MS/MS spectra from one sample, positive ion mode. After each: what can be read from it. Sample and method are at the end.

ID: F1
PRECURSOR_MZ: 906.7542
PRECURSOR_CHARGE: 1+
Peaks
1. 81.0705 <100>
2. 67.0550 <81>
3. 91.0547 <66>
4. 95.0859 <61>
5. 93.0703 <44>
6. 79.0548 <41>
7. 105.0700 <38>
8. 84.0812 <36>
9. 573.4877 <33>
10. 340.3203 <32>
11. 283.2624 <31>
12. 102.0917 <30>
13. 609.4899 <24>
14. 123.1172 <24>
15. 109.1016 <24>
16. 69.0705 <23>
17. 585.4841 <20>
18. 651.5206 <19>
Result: Ion formula C58H100NO6+; adduct and structure open. Class: Glycerolipids. Estimated probability 0.98. tR 15.3 min. Energy setting: 40.
Annotated peaks: 67.0550: C5H7+; 69.0705: C5H9+; 79.0548: C6H7+; 81.0705: C6H9+; 91.0547: C7H7+; 93.0703: C7H9+; 95.0859: C7H11+; 105.0700: C8H9+; 109.1016: C8H13+; 123.1172: C9H15+; 283.2624: C18H35O2+; 340.3203: C21H42NO2+; 573.4877: C37H65O4+; 609.4899: C40H65O4+; 651.5206: C42H69NO4+•

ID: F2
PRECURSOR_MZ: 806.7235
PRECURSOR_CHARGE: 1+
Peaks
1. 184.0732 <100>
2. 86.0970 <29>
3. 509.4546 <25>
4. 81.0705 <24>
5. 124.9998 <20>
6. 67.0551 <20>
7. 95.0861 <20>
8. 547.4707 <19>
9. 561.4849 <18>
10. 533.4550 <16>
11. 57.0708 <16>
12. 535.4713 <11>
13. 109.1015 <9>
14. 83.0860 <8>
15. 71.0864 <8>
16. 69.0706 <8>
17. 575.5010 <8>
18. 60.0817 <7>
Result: Level 4: C50H96NO6+. tR 15.7 min. Energy setting: 40.
Annotated peaks: 57.0708: C4H9+; 60.0817: C3H10N+; 67.0551: C5H7+; 69.0706: C5H9+; 71.0864: C5H11+; 81.0705: C6H9+; 83.0860: C6H11+; 86.0970: C5H12N+; 95.0861: C7H11+; 109.1015: C8H13+; 184.0732: C9H12O4+•; 533.4550: C34H61O4+; 535.4713: C34H63O4+; 547.4707: C35H63O4+

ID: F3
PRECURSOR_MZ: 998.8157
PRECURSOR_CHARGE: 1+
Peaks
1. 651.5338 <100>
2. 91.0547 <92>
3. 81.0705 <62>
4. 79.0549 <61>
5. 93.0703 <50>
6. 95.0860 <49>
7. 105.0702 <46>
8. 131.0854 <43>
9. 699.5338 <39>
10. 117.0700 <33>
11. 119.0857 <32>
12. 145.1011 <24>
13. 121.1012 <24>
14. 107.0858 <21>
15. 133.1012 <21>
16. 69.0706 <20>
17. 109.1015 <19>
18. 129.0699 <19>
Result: triacylglycerol; TG 62:11; C65H104O6; [M+NH4]+. tR 15.7 min. Energy setting: 40.
Annotated peaks: 69.0706: C5H9+; 79.0549: C6H7+; 81.0705: C6H9+; 91.0547: C7H7+; 93.0703: C7H9+; 95.0860: C7H11+; 105.0702: C8H9+; 107.0858: C8H11+; 109.1015: C8H13+; 117.0700: C9H9+; 119.0857: C9H11+; 121.1012: C9H13+; 129.0699: C10H9+; 131.0854: C10H11+; 133.1012: C10H13+; 145.1011: C11H13+; 651.5338: C43H71O4+; 699.5338: C47H71O4+

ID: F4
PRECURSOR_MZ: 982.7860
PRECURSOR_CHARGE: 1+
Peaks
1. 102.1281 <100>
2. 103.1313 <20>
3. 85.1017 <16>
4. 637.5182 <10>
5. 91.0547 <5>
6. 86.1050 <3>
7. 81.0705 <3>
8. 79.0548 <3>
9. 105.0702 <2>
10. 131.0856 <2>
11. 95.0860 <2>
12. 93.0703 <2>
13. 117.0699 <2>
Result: Ion formula C64H104NO6+; adduct and structure open. Class: Glycerolipids. Estimated probability 0.95. tR 15.6 min. Energy setting: 40.
Annotated peaks: 85.1017: C6H13+; 91.0547: C7H7+; 637.5182: C42H69O4+

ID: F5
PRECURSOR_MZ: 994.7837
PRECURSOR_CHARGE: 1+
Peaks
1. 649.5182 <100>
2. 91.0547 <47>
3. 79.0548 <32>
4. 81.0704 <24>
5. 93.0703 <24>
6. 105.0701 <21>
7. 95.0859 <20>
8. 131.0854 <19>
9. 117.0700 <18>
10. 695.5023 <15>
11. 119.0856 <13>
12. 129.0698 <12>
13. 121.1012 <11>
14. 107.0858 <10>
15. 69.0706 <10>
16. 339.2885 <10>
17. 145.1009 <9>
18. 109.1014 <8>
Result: triacylglycerol; TG 62:13; C65H100O6; [M+NH4]+. tR 15.4 min. Energy setting: 40.
Annotated peaks: 69.0706: C5H9+; 79.0548: C6H7+; 81.0704: C6H9+; 91.0547: C7H7+; 93.0703: C7H9+; 95.0859: C7H11+; 105.0701: C8H9+; 107.0858: C8H11+; 109.1014: C8H13+; 117.0700: C9H9+; 119.0856: C9H11+; 121.1012: C9H13+; 129.0698: C10H9+; 131.0854: C10H11+; 145.1009: C11H13+; 339.2885: C21H39O3+; 649.5182: C43H69O4+; 695.5023: C47H67O4+

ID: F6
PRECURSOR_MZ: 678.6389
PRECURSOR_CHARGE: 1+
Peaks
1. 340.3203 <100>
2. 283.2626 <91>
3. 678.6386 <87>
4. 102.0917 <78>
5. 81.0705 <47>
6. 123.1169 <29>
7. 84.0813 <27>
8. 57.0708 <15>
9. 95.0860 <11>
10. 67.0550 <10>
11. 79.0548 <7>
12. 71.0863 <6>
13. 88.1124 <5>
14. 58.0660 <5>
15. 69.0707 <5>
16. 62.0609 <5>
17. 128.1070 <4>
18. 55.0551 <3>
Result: Level 4: C43H84NO4+. tR 15.5 min. Energy setting: 40.
Annotated peaks: 57.0708: C4H9+; 67.0550: C5H7+; 69.0707: C5H9+; 71.0863: C5H11+; 79.0548: C6H7+; 81.0705: C6H9+; 95.0860: C7H11+; 123.1169: C9H15+; 283.2626: C18H35O2+; 340.3203: C21H42NO2+; 678.6386: C43H84NO4+ precursor

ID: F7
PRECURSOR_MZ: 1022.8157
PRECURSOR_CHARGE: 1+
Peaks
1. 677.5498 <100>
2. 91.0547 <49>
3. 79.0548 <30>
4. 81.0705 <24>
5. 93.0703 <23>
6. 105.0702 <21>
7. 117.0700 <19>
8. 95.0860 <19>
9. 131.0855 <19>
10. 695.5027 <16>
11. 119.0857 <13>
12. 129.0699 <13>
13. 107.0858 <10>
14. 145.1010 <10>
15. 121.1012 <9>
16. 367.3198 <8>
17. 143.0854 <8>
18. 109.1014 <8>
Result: Best ion formula, uncertain: C67H108NO6+. tR 15.7 min. Energy setting: 40.
Annotated peaks: 79.0548: C6H7+; 81.0705: C6H9+; 91.0547: C7H7+; 93.0703: C7H9+; 95.0860: C7H11+; 105.0702: C8H9+; 107.0858: C8H11+; 109.1014: C8H13+; 117.0700: C9H9+; 119.0857: C9H11+; 121.1012: C9H13+; 129.0699: C10H9+; 131.0855: C10H11+; 143.0854: C11H11+; 145.1010: C11H13+; 367.3198: C23H43O3+; 677.5498: C45H73O4+; 695.5027: C47H67O4+

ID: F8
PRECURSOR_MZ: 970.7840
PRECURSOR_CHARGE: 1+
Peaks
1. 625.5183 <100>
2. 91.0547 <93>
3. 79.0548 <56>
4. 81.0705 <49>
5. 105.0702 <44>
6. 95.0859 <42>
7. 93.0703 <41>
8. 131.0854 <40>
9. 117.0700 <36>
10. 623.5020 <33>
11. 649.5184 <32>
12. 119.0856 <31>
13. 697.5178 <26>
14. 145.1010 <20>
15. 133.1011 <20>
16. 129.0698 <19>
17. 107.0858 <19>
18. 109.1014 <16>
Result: Level 3: TG 60:11 | C63H100O6 | [M+NH4]+. tR 15.5 min. Energy setting: 40.
Annotated peaks: 79.0548: C6H7+; 81.0705: C6H9+; 91.0547: C7H7+; 93.0703: C7H9+; 95.0859: C7H11+; 105.0702: C8H9+; 107.0858: C8H11+; 109.1014: C8H13+; 117.0700: C9H9+; 119.0856: C9H11+; 129.0698: C10H9+; 131.0854: C10H11+; 133.1011: C10H13+; 145.1010: C11H13+; 623.5020: C41H67O4+; 625.5183: C41H69O4+; 649.5184: C43H69O4+; 697.5178: C47H69O4+

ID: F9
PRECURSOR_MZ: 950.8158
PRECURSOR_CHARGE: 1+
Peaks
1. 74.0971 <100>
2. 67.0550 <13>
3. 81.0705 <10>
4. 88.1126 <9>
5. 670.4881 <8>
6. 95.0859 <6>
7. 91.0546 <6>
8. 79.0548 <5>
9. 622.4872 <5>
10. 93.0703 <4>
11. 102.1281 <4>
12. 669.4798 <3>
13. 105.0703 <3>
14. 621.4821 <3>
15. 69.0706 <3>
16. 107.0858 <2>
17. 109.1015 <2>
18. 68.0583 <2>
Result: Ion formula C61H108NO6+; adduct and structure open. Class: Glycerolipids. Estimated probability 0.96. tR 15.3 min. Energy setting: 40.
Annotated peaks: 67.0550: C5H7+; 79.0548: C6H7+; 81.0705: C6H9+; 91.0546: C7H7+; 93.0703: C7H9+; 95.0859: C7H11+; 622.4872: C40H64NO4+

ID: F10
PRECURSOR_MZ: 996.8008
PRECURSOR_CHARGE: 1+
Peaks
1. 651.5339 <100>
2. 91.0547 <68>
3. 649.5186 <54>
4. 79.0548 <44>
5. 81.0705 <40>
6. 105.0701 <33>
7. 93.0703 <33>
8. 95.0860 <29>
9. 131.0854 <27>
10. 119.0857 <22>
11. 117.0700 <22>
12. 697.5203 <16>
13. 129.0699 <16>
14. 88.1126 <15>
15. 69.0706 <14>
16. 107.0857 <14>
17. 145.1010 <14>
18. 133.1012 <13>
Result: Best ion formula, uncertain: C65H106NO6+. tR 15.7 min. Energy setting: 40.
Annotated peaks: 69.0706: C5H9+; 79.0548: C6H7+; 81.0705: C6H9+; 91.0547: C7H7+; 93.0703: C7H9+; 95.0860: C7H11+; 105.0701: C8H9+; 107.0857: C8H11+; 117.0700: C9H9+; 119.0857: C9H11+; 129.0699: C10H9+; 131.0854: C10H11+; 133.1012: C10H13+; 145.1010: C11H13+; 649.5186: C43H69O4+; 651.5339: C43H71O4+; 697.5203: C47H69O4+

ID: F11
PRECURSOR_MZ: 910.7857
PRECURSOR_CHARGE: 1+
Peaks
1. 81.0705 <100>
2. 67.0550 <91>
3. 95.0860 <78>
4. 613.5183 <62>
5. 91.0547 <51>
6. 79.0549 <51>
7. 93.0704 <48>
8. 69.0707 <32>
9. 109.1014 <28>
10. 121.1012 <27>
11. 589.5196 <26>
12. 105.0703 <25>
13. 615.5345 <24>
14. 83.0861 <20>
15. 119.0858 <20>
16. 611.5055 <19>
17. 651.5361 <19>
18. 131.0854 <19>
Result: Best ion formula, uncertain: C58H104NO6+. tR 15.8 min. Energy setting: 40.
Annotated peaks: 67.0550: C5H7+; 69.0707: C5H9+; 79.0549: C6H7+; 81.0705: C6H9+; 83.0861: C6H11+; 91.0547: C7H7+; 93.0704: C7H9+; 95.0860: C7H11+; 105.0703: C8H9+; 109.1014: C8H13+; 119.0858: C9H11+; 121.1012: C9H13+; 131.0854: C10H11+; 589.5196: C38H69O4+; 611.5055: C40H67O4+; 613.5183: C40H69O4+; 615.5345: C40H71O4+; 651.5361: C43H71O4+

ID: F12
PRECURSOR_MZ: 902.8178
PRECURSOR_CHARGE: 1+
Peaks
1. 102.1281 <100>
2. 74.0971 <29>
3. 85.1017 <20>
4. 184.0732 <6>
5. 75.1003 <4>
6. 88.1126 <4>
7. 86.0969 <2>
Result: Ion formula C57H108NO6+; adduct and structure open. Class: Glycerolipids. Estimated probability 0.98. tR 15.5 min. Energy setting: 40.
Annotated peaks: 85.1017: C6H13+

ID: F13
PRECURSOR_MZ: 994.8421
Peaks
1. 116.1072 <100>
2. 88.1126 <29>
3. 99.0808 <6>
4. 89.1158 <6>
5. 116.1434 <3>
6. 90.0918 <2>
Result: Unknown. tR 15.6 min. Energy setting: 40.

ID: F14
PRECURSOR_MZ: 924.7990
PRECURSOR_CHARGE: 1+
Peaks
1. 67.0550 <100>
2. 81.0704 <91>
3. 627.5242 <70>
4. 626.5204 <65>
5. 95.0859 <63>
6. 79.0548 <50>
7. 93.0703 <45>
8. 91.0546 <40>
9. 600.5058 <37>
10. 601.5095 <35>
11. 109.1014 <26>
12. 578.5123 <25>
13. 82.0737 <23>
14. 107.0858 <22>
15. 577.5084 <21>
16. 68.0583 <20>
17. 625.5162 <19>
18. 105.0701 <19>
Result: Ion formula C59H106NO6+; adduct and structure open. Estimated probability 0.90. tR 15.6 min. Energy setting: 40.
Annotated peaks: 67.0550: C5H7+; 79.0548: C6H7+; 81.0704: C6H9+; 91.0546: C7H7+; 93.0703: C7H9+; 95.0859: C7H11+; 105.0701: C8H9+; 107.0858: C8H11+; 109.1014: C8H13+; 577.5084: C36H67NO4+•; 601.5095: C38H67NO4+•; 627.5242: C40H69NO4+•

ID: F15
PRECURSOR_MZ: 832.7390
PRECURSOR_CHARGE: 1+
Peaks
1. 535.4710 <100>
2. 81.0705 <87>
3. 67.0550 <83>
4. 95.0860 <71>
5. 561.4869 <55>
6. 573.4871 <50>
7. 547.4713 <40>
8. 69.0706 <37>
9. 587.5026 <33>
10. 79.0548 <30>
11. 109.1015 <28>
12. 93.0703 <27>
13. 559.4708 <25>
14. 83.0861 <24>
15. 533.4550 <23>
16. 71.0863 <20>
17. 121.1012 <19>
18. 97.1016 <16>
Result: triacylglycerol; TG 49:3; C52H94O6; [M+NH4]+. tR 15.7 min. Energy setting: 40.
Annotated peaks: 67.0550: C5H7+; 69.0706: C5H9+; 71.0863: C5H11+; 79.0548: C6H7+; 81.0705: C6H9+; 83.0861: C6H11+; 93.0703: C7H9+; 95.0860: C7H11+; 97.1016: C7H13+; 109.1015: C8H13+; 121.1012: C9H13+; 533.4550: C34H61O4+; 535.4710: C34H63O4+; 547.4713: C35H63O4+; 559.4708: C36H63O4+; 561.4869: C36H65O4+; 573.4871: C37H65O4+; 587.5026: C38H67O4+

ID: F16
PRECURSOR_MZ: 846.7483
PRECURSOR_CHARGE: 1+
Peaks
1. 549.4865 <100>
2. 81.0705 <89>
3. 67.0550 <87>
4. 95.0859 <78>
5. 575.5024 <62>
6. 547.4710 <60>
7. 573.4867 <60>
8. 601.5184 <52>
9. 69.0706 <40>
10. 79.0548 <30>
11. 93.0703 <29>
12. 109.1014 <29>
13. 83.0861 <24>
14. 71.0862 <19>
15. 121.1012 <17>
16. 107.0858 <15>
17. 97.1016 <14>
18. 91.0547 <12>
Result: C53H100NO6+; most likely C53H96O6 as [M+NH4]+. No structure assigned. Class: Glycerolipids. Estimated probability 0.98. tR 15.8 min. Energy setting: 40.
Annotated peaks: 67.0550: C5H7+; 69.0706: C5H9+; 71.0862: C5H11+; 79.0548: C6H7+; 81.0705: C6H9+; 83.0861: C6H11+; 91.0547: C7H7+; 93.0703: C7H9+; 95.0859: C7H11+; 97.1016: C7H13+; 107.0858: C8H11+; 109.1014: C8H13+; 121.1012: C9H13+; 547.4710: C35H63O4+; 549.4865: C35H65O4+; 573.4867: C37H65O4+; 575.5024: C37H67O4+; 601.5184: C39H69O4+

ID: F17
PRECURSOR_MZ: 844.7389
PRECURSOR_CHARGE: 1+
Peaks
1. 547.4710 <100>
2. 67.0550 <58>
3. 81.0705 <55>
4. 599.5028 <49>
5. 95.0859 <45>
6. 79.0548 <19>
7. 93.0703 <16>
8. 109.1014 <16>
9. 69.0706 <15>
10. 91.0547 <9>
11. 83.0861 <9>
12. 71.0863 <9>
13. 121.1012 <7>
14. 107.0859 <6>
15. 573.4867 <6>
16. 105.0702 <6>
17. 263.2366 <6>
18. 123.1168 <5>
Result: Lipid: TG 50:4 (C53H94O6, [M+NH4]+). Sum composition; the individual chains are not resolved. tR 15.5 min. Energy setting: 40.
Annotated peaks: 67.0550: C5H7+; 69.0706: C5H9+; 71.0863: C5H11+; 79.0548: C6H7+; 81.0705: C6H9+; 83.0861: C6H11+; 91.0547: C7H7+; 93.0703: C7H9+; 95.0859: C7H11+; 105.0702: C8H9+; 107.0859: C8H11+; 109.1014: C8H13+; 121.1012: C9H13+; 123.1168: C9H15+; 263.2366: C18H31O+; 547.4710: C35H63O4+; 573.4867: C37H65O4+; 599.5028: C39H67O4+

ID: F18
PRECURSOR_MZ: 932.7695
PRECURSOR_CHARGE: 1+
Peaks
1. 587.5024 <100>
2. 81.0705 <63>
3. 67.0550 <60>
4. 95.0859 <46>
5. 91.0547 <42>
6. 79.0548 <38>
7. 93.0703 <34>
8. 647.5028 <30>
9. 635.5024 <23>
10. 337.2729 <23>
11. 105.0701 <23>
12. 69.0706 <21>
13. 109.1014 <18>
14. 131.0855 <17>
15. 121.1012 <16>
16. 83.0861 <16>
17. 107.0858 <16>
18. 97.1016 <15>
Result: Level 3: TG 57:9 | C60H98O6 | [M+NH4]+. tR 15.5 min. Energy setting: 40.
Annotated peaks: 67.0550: C5H7+; 69.0706: C5H9+; 79.0548: C6H7+; 81.0705: C6H9+; 83.0861: C6H11+; 91.0547: C7H7+; 93.0703: C7H9+; 95.0859: C7H11+; 97.1016: C7H13+; 105.0701: C8H9+; 107.0858: C8H11+; 109.1014: C8H13+; 121.1012: C9H13+; 131.0855: C10H11+; 337.2729: C21H37O3+; 587.5024: C38H67O4+; 635.5024: C42H67O4+; 647.5028: C43H67O4+

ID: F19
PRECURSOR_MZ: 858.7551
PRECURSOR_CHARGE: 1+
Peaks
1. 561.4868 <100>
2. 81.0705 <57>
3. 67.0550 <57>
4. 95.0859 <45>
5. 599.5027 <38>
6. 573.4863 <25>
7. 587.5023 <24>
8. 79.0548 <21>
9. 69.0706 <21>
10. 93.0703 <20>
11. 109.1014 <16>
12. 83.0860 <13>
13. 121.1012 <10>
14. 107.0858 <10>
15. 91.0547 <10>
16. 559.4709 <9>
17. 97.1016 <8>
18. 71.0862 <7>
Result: Lipid: TG 51:4 (C54H96O6, [M+NH4]+). tR 15.6 min. Energy setting: 40.
Annotated peaks: 67.0550: C5H7+; 69.0706: C5H9+; 71.0862: C5H11+; 79.0548: C6H7+; 81.0705: C6H9+; 83.0860: C6H11+; 91.0547: C7H7+; 93.0703: C7H9+; 95.0859: C7H11+; 97.1016: C7H13+; 107.0858: C8H11+; 109.1014: C8H13+; 121.1012: C9H13+; 559.4709: C36H63O4+; 561.4868: C36H65O4+; 573.4863: C37H65O4+; 587.5023: C38H67O4+; 599.5027: C39H67O4+

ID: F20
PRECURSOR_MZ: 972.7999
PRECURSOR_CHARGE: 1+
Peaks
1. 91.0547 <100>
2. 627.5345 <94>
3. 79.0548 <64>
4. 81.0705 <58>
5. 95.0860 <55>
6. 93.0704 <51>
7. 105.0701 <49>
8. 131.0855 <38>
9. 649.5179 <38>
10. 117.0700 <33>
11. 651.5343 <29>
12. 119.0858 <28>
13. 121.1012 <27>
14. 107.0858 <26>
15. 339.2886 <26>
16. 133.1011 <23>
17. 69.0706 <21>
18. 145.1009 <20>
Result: Lipid: TG 60:10 (C63H102O6, [M+NH4]+). Only the total of carbons and double bonds is known. tR 15.8 min. Energy setting: 40.
Annotated peaks: 69.0706: C5H9+; 79.0548: C6H7+; 81.0705: C6H9+; 91.0547: C7H7+; 93.0704: C7H9+; 95.0860: C7H11+; 105.0701: C8H9+; 107.0858: C8H11+; 117.0700: C9H9+; 119.0858: C9H11+; 121.1012: C9H13+; 131.0855: C10H11+; 133.1011: C10H13+; 145.1009: C11H13+; 339.2886: C21H39O3+; 627.5345: C41H71O4+; 649.5179: C43H69O4+; 651.5343: C43H71O4+

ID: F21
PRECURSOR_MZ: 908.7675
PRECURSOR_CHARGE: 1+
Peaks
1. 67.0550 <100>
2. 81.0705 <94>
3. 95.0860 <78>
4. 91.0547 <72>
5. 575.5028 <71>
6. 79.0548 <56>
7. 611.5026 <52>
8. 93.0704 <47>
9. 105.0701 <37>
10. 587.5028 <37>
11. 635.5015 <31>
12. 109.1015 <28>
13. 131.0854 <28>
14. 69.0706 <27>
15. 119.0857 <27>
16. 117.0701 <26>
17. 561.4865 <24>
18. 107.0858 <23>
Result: triacylglycerol; TG 55:7; C58H98O6; [M+NH4]+. tR 15.6 min. Energy setting: 40.
Annotated peaks: 67.0550: C5H7+; 69.0706: C5H9+; 79.0548: C6H7+; 81.0705: C6H9+; 91.0547: C7H7+; 93.0704: C7H9+; 95.0860: C7H11+; 105.0701: C8H9+; 107.0858: C8H11+; 109.1015: C8H13+; 117.0701: C9H9+; 119.0857: C9H11+; 131.0854: C10H11+; 561.4865: C36H65O4+; 575.5028: C37H67O4+; 587.5028: C38H67O4+; 611.5026: C40H67O4+; 635.5015: C42H67O4+

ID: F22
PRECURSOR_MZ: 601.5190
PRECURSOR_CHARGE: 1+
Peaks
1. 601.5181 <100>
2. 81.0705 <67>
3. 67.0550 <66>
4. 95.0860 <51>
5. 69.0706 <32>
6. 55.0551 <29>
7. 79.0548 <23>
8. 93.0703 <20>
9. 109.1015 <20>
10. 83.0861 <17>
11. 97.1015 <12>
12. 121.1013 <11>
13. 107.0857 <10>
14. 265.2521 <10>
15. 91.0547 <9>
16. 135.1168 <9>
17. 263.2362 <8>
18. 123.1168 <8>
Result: Ion formula C39H69O4+; adduct and structure open. Class: Glycerolipids. Estimated probability 0.99. tR 15.5 min. Energy setting: 40.
Annotated peaks: 55.0551: C4H7+; 67.0550: C5H7+; 69.0706: C5H9+; 79.0548: C6H7+; 81.0705: C6H9+; 83.0861: C6H11+; 91.0547: C7H7+; 93.0703: C7H9+; 95.0860: C7H11+; 97.1015: C7H13+; 107.0857: C8H11+; 109.1015: C8H13+; 121.1013: C9H13+; 123.1168: C9H15+; 135.1168: C10H15+; 263.2362: C18H31O+; 265.2521: C18H33O+; 601.5181: C39H69O4+ precursor

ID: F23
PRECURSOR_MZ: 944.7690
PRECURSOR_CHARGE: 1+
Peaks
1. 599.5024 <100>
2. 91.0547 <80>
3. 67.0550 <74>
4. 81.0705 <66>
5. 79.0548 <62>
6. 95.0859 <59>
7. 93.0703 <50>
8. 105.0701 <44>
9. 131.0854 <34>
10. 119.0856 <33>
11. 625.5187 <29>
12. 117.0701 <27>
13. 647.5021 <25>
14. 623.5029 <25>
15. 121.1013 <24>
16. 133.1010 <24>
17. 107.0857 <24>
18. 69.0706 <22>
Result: Level 3: TG 58:10 | C61H98O6 | [M+NH4]+. Only the total of carbons and double bonds is known. tR 15.4 min. Energy setting: 40.
Annotated peaks: 67.0550: C5H7+; 69.0706: C5H9+; 79.0548: C6H7+; 81.0705: C6H9+; 91.0547: C7H7+; 93.0703: C7H9+; 95.0859: C7H11+; 105.0701: C8H9+; 107.0857: C8H11+; 117.0701: C9H9+; 119.0856: C9H11+; 121.1013: C9H13+; 131.0854: C10H11+; 133.1010: C10H13+; 599.5024: C39H67O4+; 623.5029: C41H67O4+; 625.5187: C41H69O4+; 647.5021: C43H67O4+

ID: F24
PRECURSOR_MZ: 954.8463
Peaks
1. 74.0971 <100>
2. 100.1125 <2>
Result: Unknown. tR 15.8 min. Energy setting: 40.

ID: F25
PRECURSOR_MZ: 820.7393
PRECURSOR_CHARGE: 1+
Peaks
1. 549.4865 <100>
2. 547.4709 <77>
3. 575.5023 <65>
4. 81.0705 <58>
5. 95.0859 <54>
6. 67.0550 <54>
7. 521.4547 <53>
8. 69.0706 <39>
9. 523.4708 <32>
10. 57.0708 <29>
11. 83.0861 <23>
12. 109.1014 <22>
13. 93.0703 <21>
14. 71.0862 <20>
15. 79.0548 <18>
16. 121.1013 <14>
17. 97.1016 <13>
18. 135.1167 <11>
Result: triacylglycerol; TG 48:2; C51H94O6; [M+NH4]+. tR 15.8 min. Energy setting: 40.
Annotated peaks: 57.0708: C4H9+; 67.0550: C5H7+; 69.0706: C5H9+; 71.0862: C5H11+; 79.0548: C6H7+; 81.0705: C6H9+; 83.0861: C6H11+; 93.0703: C7H9+; 95.0859: C7H11+; 97.1016: C7H13+; 109.1014: C8H13+; 121.1013: C9H13+; 135.1167: C10H15+; 523.4708: C33H63O4+; 547.4709: C35H63O4+; 549.4865: C35H65O4+; 575.5023: C37H67O4+

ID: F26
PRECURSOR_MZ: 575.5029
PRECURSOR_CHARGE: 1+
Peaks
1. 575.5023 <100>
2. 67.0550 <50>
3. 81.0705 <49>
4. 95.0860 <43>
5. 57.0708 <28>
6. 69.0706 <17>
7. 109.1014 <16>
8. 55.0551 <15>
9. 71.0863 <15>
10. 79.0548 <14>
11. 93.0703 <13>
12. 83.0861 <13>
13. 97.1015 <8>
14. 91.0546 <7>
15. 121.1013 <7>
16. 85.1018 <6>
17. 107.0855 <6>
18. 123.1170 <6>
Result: Ion formula C37H67O4+; adduct and structure open. Class: Glycerolipids. Estimated probability 1.00. tR 15.5 min. Energy setting: 40.
Annotated peaks: 55.0551: C4H7+; 57.0708: C4H9+; 67.0550: C5H7+; 69.0706: C5H9+; 71.0863: C5H11+; 79.0548: C6H7+; 81.0705: C6H9+; 83.0861: C6H11+; 85.1018: C6H13+; 91.0546: C7H7+; 93.0703: C7H9+; 95.0860: C7H11+; 97.1015: C7H13+; 107.0855: C8H11+; 109.1014: C8H13+; 121.1013: C9H13+; 123.1170: C9H15+; 575.5023: C37H67O4+ precursor

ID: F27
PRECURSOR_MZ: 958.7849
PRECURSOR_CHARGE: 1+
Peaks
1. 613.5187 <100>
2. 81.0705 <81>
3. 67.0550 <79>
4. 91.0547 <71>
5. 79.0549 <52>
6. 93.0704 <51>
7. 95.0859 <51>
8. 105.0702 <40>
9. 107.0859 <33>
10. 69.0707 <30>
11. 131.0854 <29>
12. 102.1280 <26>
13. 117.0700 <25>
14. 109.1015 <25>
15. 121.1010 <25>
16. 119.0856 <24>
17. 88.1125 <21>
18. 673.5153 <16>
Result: Ion formula C60H105NNaO6+; adduct and structure open. This ion alone may not settle the call. Estimated probability 0.95. tR 15.5 min. Energy setting: 40.
Annotated peaks: 67.0550: C5H7+; 69.0707: C5H9+; 79.0549: C6H7+; 81.0705: C6H9+; 88.1125: C5H14N+; 91.0547: C7H7+; 93.0704: C7H9+; 95.0859: C7H11+; 102.1280: C6H16N+; 105.0702: C8H9+; 107.0859: C8H11+; 109.1015: C8H13+; 117.0700: C9H9+; 119.0856: C9H11+; 121.1010: C9H13+; 131.0854: C10H11+; 673.5153: C43H70NaO4+

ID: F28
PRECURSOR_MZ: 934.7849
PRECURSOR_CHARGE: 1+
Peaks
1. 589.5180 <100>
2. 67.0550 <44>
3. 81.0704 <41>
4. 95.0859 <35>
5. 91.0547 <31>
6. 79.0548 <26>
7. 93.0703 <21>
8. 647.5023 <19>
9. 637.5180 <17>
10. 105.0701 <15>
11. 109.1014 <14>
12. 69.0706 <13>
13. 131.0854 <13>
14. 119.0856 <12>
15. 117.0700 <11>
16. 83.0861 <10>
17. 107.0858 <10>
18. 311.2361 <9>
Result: Lipid: TG 57:8 (C60H100O6, [M+NH4]+). Sum composition; the individual chains are not resolved. tR 15.8 min. Energy setting: 40.
Annotated peaks: 67.0550: C5H7+; 69.0706: C5H9+; 79.0548: C6H7+; 81.0704: C6H9+; 83.0861: C6H11+; 91.0547: C7H7+; 93.0703: C7H9+; 95.0859: C7H11+; 105.0701: C8H9+; 107.0858: C8H11+; 109.1014: C8H13+; 117.0700: C9H9+; 119.0856: C9H11+; 131.0854: C10H11+; 311.2361: C22H31O+; 589.5180: C38H69O4+; 637.5180: C42H69O4+; 647.5023: C43H67O4+

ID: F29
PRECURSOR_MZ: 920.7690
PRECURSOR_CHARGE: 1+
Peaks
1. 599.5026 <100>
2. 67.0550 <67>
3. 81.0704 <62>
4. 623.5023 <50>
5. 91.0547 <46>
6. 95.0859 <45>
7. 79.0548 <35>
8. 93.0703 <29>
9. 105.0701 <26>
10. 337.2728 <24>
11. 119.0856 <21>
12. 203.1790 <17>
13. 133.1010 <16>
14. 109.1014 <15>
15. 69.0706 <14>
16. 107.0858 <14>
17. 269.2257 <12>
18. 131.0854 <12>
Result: triacylglycerol; TG 56:8; C59H98O6; [M+NH4]+. Sum composition; the individual chains are not resolved. tR 15.5 min. Energy setting: 40.
Annotated peaks: 67.0550: C5H7+; 69.0706: C5H9+; 79.0548: C6H7+; 81.0704: C6H9+; 91.0547: C7H7+; 93.0703: C7H9+; 95.0859: C7H11+; 105.0701: C8H9+; 107.0858: C8H11+; 109.1014: C8H13+; 119.0856: C9H11+; 131.0854: C10H11+; 133.1010: C10H13+; 203.1790: C15H23+; 269.2257: C20H29+; 337.2728: C21H37O3+; 599.5026: C39H67O4+; 623.5023: C41H67O4+

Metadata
Source: Mus musculus
Acquired on: Thermo Q Exactive Plus Orbitrap
Sample metadata: method: positive ion mode, reversed phase C18; time: 2 weeks post-surgery; treatment: sham surgery (control); material: heart; genotype: Fgf21 floxed control (wild type); sample source: Heart
Project: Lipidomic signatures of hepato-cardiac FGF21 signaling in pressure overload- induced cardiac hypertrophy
